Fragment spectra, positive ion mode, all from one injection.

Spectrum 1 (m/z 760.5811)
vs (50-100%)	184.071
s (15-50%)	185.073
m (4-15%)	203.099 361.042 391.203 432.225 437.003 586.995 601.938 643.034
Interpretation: [M+H]+ of PC 34:1, C42H82NO8P (rule-based lipid annotation). tR 6.2 min.

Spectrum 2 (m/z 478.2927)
vs (50-100%)	337.273 [C21H37O3+]
s (15-50%)	97.100 [C7H13+] 109.097 135.123 149.131 [C11H17+] 338.303 [C21H40NO2+] 339.309
m (4-15%)	82.070 236.233 265.254 [C18H33O+]
Interpretation: LPE 18:2, C23H44NO7P, [M+H]+; lysophosphatidylethanolamine by its class-specific fragments. tR 6.4 min.

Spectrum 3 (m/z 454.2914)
vs (50-100%)	313.271 [C19H37O3+]
s (15-50%)	282.275 314.274
m (4-15%)	95.081 98.981 123.115 [C9H15+] 155.007 239.235 [C16H31O+] 283.278 315.278
Interpretation: Fragments are those of a lysophosphatidylethanolamine. Mass fits LPE 16:0, C21H44NO7P, as [M+H]+. tR 6.7 min.

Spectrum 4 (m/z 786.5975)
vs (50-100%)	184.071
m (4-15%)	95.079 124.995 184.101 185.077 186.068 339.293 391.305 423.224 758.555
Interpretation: phosphatidylcholine; PC 36:2; C44H84NO8P; [M+H]+. Only the total of carbons and double bonds is known. tR 6.8 min.

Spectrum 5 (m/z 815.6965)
vs (50-100%)	184.071
m (4-15%)	139.857 185.071 186.076 203.178 [C15H23+] 419.935 421.240 519.735 602.957 815.688 [C47H96N2O6P+ (precursor)]
Interpretation: sphingomyelin; SM 42:1;O2; C47H95N2O6P; [M+H]+. tR 7.1 min.

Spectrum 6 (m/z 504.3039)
vs (50-100%)	341.300 461.261 [C21H43NaO7P+ loss of C2H5N]
s (15-50%)	195.000 443.252 [C21H41NaO6P+ loss of C2H7NO] 462.262 [C20H42NNaO7P+ loss of C3H6]
m (4-15%)	178.994 335.143 342.307 444.359 460.383
Interpretation: Composition C23H48NNaO7P+; not identified further. Class: Glycerophospholipids. tR 7.4 min.

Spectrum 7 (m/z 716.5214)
vs (50-100%)	184.071 575.501 [C37H67O4+] 577.518 [C37H69O4+]
s (15-50%)	98.988 239.230 313.326 574.492 [C33H69NO4P+] 576.506 578.525 579.523
Interpretation: Composition C39H75NO8P+; not identified further. tR 7.8 min.

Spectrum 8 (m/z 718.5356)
vs (50-100%)	184.071 575.501 [C37H67O4+] 576.507 [C33H71NO4P+] 577.517 [C37H69O4+]
s (15-50%)	109.101 [C8H13+] 578.519 579.530
m (4-15%)	239.233 337.271 [C21H37O3+] 573.511
Interpretation: Composition C39H77NO8P+; not identified further. tR 7.9 min.

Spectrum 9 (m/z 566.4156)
vs (50-100%)	425.396 [C27H53O3+]
m (4-15%)	85.093 97.096 142.125 218.163 265.273 282.281 299.204 369.370 [C24H49O2+] 426.403
Interpretation: Level 3: LPE 24:0 | C29H60NO7P | [M+H]+. tR 9.7 min.

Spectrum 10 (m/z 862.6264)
vs (50-100%)	264.267 [C18H34N+] 520.507 [C34H66NO2+]
s (15-50%)	265.270 502.495 [C34H64NO+] 521.513 725.543
m (4-15%)	184.069 504.516 [C34H66NO+] 603.537 844.614 [C46H86NO12+ loss of H2O]
Interpretation: Tentative: Hex2Cer 18:1;O2/16:0 (C46H87NO13, [M+H]+). tR 10.4 min.

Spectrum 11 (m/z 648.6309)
vs (50-100%)	264.268 [C18H34N+]
s (15-50%)	252.264 264.300 265.271 282.278 [C18H36NO+] 391.247
m (4-15%)	127.071 219.221 645.467 646.464
Interpretation: Cer 18:1;O2/24:1, C42H81NO3, [M+H]+; ceramide by its class-specific fragments. tR 10.7 min.

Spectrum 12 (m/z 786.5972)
vs (50-100%)	184.071
m (4-15%)	86.095 [C5H12N+] 146.976 233.029 643.557 725.491 725.539 747.471 784.581 786.592 [C44H85NO8P+ (precursor)]
Interpretation: Composition C44H85NO8P+; not identified further. Class: Glycerophospholipids. tR 11.4 min.

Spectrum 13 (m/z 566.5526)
vs (50-100%)	264.267 [C18H34N+] 282.279 [C18H36NO+]
s (15-50%)	252.270 265.274 282.320 283.274 284.296 [C18H38NO+] 310.306 327.336 425.405
Interpretation: Cer 18:1;O2/18:0, C36H71NO3, [M+H]+; ceramide by its class-specific fragments. tR 11.4 min.

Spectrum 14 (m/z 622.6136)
vs (50-100%)	264.269 [C18H34N+] 265.269
s (15-50%)	252.272 264.808 282.281 402.375 619.594
m (4-15%)	277.243 313.296 620.580
Interpretation: Level 3: Cer 18:1;O2/22:0 | C40H79NO3 | [M+H]+. tR 11.5 min.

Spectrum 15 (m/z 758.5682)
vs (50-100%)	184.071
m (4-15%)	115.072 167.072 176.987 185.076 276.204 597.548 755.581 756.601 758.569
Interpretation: [M+H]+ of PC 34:2, C42H80NO8P (rule-based lipid annotation). Sum composition; the individual chains are not resolved. tR 12.5 min.

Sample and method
Organism listed for the study: Homo sapiens
Mass spectrometer: maXis
Preparation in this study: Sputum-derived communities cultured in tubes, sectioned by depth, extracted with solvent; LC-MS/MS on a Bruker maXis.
Material: sputum culture section
Study: 3D WinCF Tubes
